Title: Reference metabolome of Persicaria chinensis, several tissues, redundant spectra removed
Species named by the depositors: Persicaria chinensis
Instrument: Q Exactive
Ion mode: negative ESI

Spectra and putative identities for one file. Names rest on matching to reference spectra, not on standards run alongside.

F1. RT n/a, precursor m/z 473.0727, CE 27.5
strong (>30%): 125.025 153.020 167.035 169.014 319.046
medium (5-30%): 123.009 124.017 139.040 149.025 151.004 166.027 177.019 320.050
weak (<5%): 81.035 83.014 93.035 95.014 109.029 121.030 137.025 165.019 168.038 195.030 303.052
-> Composition C22H17O12-; not identified further.
Peaks: 124.017 C6H4O3-•; 125.025 C6H5O3-; 139.040 C7H7O3-; 149.025 C8H5O3-; 153.020 C7H5O4-; 167.035 C8H7O4-; 169.014 C7H5O5-; 177.019 C9H5O4-; 319.046 C15H11O8-

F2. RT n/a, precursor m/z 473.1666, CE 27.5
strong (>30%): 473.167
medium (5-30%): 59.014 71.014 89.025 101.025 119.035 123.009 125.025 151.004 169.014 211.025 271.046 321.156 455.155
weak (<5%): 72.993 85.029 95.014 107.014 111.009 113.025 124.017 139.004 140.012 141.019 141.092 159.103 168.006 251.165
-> Likely formula C21H30O12 ([M-H]-, ion C21H29O12-).
Peaks: 59.014 C2H3O2-; 71.014 C3H3O2-; 72.993 C2HO3-; 85.029 C4H5O2-; 89.025 C3H5O3-; 95.014 C5H3O2-; 101.025 C4H5O3-; 111.009 C5H3O3-; 113.025 C5H5O3-; 119.035 C4H7O4-; 125.025 C6H5O3-; 140.012 C6H4O4-•; 141.019 C6H5O4-; 141.092 C8H13O2-; 159.103 C8H15O3-; 168.006 C7H4O5-•; 169.014 C7H5O5-; 211.025 C9H7O6-; 251.165 C15H23O3-; 271.046 C11H11O8-; 321.156 C14H25O8-; 455.155 C21H27O11- (H2O lost); 473.167 C21H29O12- (precursor)

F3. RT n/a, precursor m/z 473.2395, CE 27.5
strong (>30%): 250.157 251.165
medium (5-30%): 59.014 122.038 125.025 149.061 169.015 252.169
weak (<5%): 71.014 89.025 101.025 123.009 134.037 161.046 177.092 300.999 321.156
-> Tentative composition C23H37O10-.
Peaks: 59.014 C2H3O2-; 122.038 C7H6O2-•; 125.025 C6H5O3-; 149.061 C9H9O2-; 169.015 C7H5O5-; 250.157 C15H22O3-•; 251.165 C15H23O3-

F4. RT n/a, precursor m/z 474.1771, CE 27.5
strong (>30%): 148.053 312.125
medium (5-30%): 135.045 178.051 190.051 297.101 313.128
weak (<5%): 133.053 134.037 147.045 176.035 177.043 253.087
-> Likely formula C24H29NO9 ([M-H]-, ion C24H28NO9-). Class: Organooxygen compounds.
Peaks: 135.045 C8H7O2-; 148.053 C9H8O2-•; 178.051 C9H8NO3-; 190.051 C10H8NO3-; 297.101 C17H15NO4-•; 312.125 C18H18NO4-
Possible structures for C24H29NO9 [M-H]- (probability): 44% N-feruloyl tyramine-4-O-glucoside, COc1cc(C=CC(=O)NCCc2ccc(OC3OC(CO)C(O)C(O)C3O)cc2)ccc1O; 3% COc1cc(C=CC(=O)NCCc2ccc(O)cc2)ccc1OC1OC(CO)C(O)C(O)C1O; 53% something else

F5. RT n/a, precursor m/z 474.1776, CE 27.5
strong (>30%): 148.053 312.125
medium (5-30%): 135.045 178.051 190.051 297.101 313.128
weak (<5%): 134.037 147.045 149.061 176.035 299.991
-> Likely formula C24H29NO9 ([M-H]-, ion C24H28NO9-). Class: Organooxygen compounds.
Peaks: 135.045 C8H7O2-; 148.053 C9H8O2-•; 176.035 C9H6NO3-; 178.051 C9H8NO3-; 190.051 C10H8NO3-; 297.101 C17H15NO4-•; 312.125 C18H18NO4-
Possible structures for C24H29NO9 [M-H]- (probability): 44% N-feruloyl tyramine-4-O-glucoside, COc1cc(C=CC(=O)NCCc2ccc(OC3OC(CO)C(O)C(O)C3O)cc2)ccc1O; 3% COc1cc(C=CC(=O)NCCc2ccc(O)cc2)ccc1OC1OC(CO)C(O)C(O)C1O; 53% something else

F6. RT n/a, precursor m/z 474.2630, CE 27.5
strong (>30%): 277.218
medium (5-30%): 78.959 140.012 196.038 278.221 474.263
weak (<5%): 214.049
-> LPE 18:3, C23H42NO7P, [M-H]-; lysophosphatidylethanolamine by its class-specific fragments. The chain is known only by its carbons and double bonds.
Peaks: 78.959 O3P-; 140.012 C2H7NO4P-; 196.038 C5H11NO5P-; 277.218 C18H29O2-; 474.263 C23H41NO7P- (precursor)

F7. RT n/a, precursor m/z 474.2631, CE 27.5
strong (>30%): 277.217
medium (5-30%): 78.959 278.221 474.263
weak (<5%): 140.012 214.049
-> lysophosphatidylethanolamine; LPE 18:3; C23H42NO7P; [M-H]-.
Peaks: 78.959 O3P-; 277.217 C18H29O2-; 474.263 C23H41NO7P- (precursor)

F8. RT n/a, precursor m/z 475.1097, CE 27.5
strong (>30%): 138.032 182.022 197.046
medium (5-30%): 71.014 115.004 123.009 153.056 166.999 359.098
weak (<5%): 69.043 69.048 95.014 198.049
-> Likely formula C19H24O14 ([M-H]-, ion C19H23O14-). Class: Tannins.
Peaks: 71.014 C3H3O2-; 115.004 C4H3O4-; 138.032 C7H6O3-•; 153.056 C8H9O3-; 182.022 C8H6O5-•; 197.046 C9H9O5-; 359.098 C15H19O10-
Possible structures for C19H24O14 [M-H]- (probability): 15% COc1cc(C(=O)OC(CC(=O)O)C(=O)O)cc(OC)c1OC1OC(CO)C(O)C(O)C1O (in silico); 85% something else

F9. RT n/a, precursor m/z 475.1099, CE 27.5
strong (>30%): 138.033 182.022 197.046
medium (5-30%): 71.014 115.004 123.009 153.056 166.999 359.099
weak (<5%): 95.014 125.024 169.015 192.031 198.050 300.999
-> Likely formula C19H24O14 ([M-H]-, ion C19H23O14-). Class: Tannins.
Peaks: 71.014 C3H3O2-; 115.004 C4H3O4-; 138.033 C7H6O3-•; 153.056 C8H9O3-; 169.015 C7H5O5-; 182.022 C8H6O5-•; 197.046 C9H9O5-; 359.099 C15H19O10-
Possible structures for C19H24O14 [M-H]- (probability): 15% COc1cc(C(=O)OC(CC(=O)O)C(=O)O)cc(OC)c1OC1OC(CO)C(O)C(O)C1O (in silico); 85% something else

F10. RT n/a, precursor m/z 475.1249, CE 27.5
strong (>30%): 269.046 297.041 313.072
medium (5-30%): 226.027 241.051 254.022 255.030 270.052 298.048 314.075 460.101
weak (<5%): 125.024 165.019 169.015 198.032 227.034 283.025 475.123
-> Likely formula C23H24O11 ([M-H]-, ion C23H23O11-). Class: Flavonoids.
Peaks: 241.051 C14H9O4-; 269.046 C15H9O5-; 297.041 C16H9O6-; 313.072 C17H13O6-; 475.123 C23H23O11- (precursor)

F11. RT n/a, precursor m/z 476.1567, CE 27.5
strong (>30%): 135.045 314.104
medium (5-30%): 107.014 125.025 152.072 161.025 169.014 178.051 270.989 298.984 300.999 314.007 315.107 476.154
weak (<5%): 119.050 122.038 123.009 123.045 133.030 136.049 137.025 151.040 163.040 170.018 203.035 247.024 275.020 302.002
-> Likely formula C23H27NO10 ([M-H]-, ion C23H26NO10-). Class: Organooxygen compounds.
Peaks: 125.025 C6H5O3-; 135.045 C8H7O2-; 152.072 C8H10NO2-; 161.025 C9H5O3-; 169.014 C7H5O5-; 178.051 C9H8NO3-; 314.104 C17H16NO5-; 476.154 C23H26NO10- (precursor)

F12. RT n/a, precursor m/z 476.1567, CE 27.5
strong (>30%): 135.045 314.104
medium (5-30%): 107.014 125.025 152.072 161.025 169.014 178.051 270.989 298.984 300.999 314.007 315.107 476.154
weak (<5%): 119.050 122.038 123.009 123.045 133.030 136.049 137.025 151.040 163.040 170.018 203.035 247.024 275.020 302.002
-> Likely formula C23H27NO10 ([M-H]-, ion C23H26NO10-). Class: Organooxygen compounds.
Peaks: 125.025 C6H5O3-; 135.045 C8H7O2-; 152.072 C8H10NO2-; 161.025 C9H5O3-; 169.014 C7H5O5-; 178.051 C9H8NO3-; 314.104 C17H16NO5-; 476.154 C23H26NO10- (precursor)

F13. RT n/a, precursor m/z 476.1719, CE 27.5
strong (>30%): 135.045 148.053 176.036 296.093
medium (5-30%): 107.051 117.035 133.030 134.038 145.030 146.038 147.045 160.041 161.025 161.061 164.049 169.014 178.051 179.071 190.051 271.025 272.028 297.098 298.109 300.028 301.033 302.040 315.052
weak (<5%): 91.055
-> Likely formula C27H27NO7 ([M-H]-, ion C27H26NO7-).
Peaks: 91.055 C7H7-; 107.051 C7H7O-; 117.035 C8H5O-; 133.030 C8H5O2-; 135.045 C8H7O2-; 145.030 C9H5O2-; 146.038 C9H6O2-•; 147.045 C9H7O2-; 148.053 C9H8O2-•; 160.041 C9H6NO2-; 161.025 C9H5O3-; 161.061 C10H9O2-; 164.049 C9H8O3-•; 169.014 C7H5O5-; 176.036 C9H6NO3-; 178.051 C9H8NO3-; 179.071 C10H11O3-; 190.051 C10H8NO3-; 296.093 C17H14NO4-; 298.109 C17H16NO4-; 300.028 C15H8O7-•; 315.052 C16H11O7-
Possible structures for C27H27NO7 [M-H]- (probability): 21% COc1cc(C2Oc3ccc(C=CC(=O)NCCc4ccc(O)cc4)cc3OC2CO)ccc1O; 79% something else

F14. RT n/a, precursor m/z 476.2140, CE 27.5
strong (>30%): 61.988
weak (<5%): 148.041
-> Formula only (level 4): ion C21H34NO11-; adduct uncertain.

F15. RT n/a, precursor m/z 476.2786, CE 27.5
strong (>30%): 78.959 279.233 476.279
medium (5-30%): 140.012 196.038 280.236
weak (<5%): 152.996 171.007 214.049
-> lysophosphatidylethanolamine; LPE 18:2; C23H44NO7P; [M-H]-. Double-bond position and branching are not determined.
Peaks: 78.959 O3P-; 140.012 C2H7NO4P-; 196.038 C5H11NO5P-; 279.233 C18H31O2-; 476.279 C23H43NO7P- (precursor)

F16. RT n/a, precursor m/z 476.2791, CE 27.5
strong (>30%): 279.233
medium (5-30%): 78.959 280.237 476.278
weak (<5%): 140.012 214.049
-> [M-H]- of LPE 18:2, C23H44NO7P (rule-based lipid annotation).
Peaks: 78.959 O3P-; 279.233 C18H31O2-; 476.278 C23H43NO7P- (precursor)

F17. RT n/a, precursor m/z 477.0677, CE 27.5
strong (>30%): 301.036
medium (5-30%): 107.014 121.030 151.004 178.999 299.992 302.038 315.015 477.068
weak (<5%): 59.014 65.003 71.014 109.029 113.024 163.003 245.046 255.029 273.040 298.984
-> Neutral formula C21H18O13 ([M-H]-); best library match Quercetin-3-O-glucuronide, SMILES O=C(O)C1OC(Oc2c(-c3ccc(O)c(O)c3)oc3cc(O)cc(O)c3c2=O)C(O)C(O)C1O. A positional isomer or stereoisomer could give the same spectrum. Compound class: Phenylpropanoids and polyketides > Flavonoids.
Peaks: 59.014 C2H3O2-; 65.003 C4HO-; 71.014 C3H3O2-; 109.029 C6H5O2-; 113.024 C5H5O3-; 121.030 C7H5O2-; 245.046 C13H9O5-; 273.040 C14H9O6-; 301.036 C15H9O7-; 477.068 C21H17O13- (precursor)

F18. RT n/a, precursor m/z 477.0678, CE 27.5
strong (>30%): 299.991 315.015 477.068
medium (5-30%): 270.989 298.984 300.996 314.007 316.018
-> Likely formula C21H18O13 ([M-H]-, ion C21H17O13-).
Possible structures for C21H18O13 [M-H]- (probability): 7% Stachyanthuside A, COc1c(O)cc2c(=O)oc3c(O)c(OC4OC(CO)C(O)C(O)C4O)cc4c(=O)oc1c2c34; 6% COc1c(O)cc2c(=O)oc3c(OC4OC(CO)C(O)C(O)C4O)c(O)cc4c(=O)oc1c2c34 (in silico); 87% something else

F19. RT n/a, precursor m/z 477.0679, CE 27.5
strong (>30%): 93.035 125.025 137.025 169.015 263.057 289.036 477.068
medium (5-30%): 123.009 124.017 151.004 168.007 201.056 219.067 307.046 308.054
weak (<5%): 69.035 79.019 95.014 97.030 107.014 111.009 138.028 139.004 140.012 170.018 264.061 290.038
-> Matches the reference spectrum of 3,5-Di-O-galloylshikimic acid. Formula C21H18O13, ion [M-H]-, structure O=C(O)C1=CC(OC(=O)c2cc(O)c(O)c(O)c2)C(O)C(OC(=O)c2cc(O)c(O)c(O)c2)C1. Stereochemistry is not determined. Belongs to Benzene and substituted derivatives.
Peaks: 69.035 C4H5O-; 79.019 C5H3O-; 93.035 C6H5O-; 95.014 C5H3O2-; 97.030 C5H5O2-; 111.009 C5H3O3-; 125.025 C6H5O3-; 137.025 C7H5O3-; 168.007 C7H4O5-•; 169.015 C7H5O5- gallate; 201.056 C12H9O3-; 219.067 C12H11O4-; 263.057 C13H11O6-; 289.036 C14H9O7-; 307.046 C14H11O8-; 477.068 C21H17O13- (precursor)

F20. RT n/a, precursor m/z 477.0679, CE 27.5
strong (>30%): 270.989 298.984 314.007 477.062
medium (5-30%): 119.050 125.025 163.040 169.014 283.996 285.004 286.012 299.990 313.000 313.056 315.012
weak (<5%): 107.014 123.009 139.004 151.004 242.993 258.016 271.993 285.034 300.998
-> Unknown.

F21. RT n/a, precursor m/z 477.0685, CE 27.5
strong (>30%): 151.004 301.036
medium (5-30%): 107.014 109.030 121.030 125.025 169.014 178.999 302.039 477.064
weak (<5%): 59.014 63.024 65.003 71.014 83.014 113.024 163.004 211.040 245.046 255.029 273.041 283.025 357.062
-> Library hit: Quercetin-3-O-glucuronide; C21H18O13; [M-H]-; O=C(O)C1OC(Oc2c(-c3ccc(O)c(O)c3)oc3cc(O)cc(O)c3c2=O)C(O)C(O)C1O. No standard was run, so an isomer is possible. Belongs to Phenylpropanoids and polyketides / Flavonoids.
Peaks: 59.014 C2H3O2-; 63.024 C5H3-; 65.003 C4HO-; 71.014 C3H3O2-; 83.014 C4H3O2-; 109.030 C6H5O2-; 113.024 C5H5O3-; 121.030 C7H5O2-; 169.014 C7H5O5-; 211.040 C13H7O3-; 245.046 C13H9O5-; 273.041 C14H9O6-; 301.036 C15H9O7-; 477.064 C21H17O13- (precursor)

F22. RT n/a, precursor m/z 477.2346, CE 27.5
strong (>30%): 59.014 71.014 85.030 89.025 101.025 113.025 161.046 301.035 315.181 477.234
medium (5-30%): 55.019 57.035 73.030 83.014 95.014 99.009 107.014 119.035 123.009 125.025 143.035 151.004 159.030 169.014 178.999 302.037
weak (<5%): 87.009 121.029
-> Composition C22H37O11-; not identified further. Class: Prenol lipids.
Peaks: 55.019 C3H3O-; 57.035 C3H5O-; 59.014 C2H3O2-; 71.014 C3H3O2-; 73.030 C3H5O2-; 83.014 C4H3O2-; 85.030 C4H5O2-; 87.009 C3H3O3-; 89.025 C3H5O3-; 95.014 C5H3O2-; 99.009 C4H3O3-; 101.025 C4H5O3-; 113.025 C5H5O3-; 119.035 C4H7O4-; 121.029 C7H5O2-; 125.025 C6H5O3-; 143.035 C6H7O4-; 159.030 C6H7O5-; 161.046 C6H9O5-; 169.014 C7H5O5-; 315.181 C16H27O6-; 477.234 C22H37O11- (precursor)
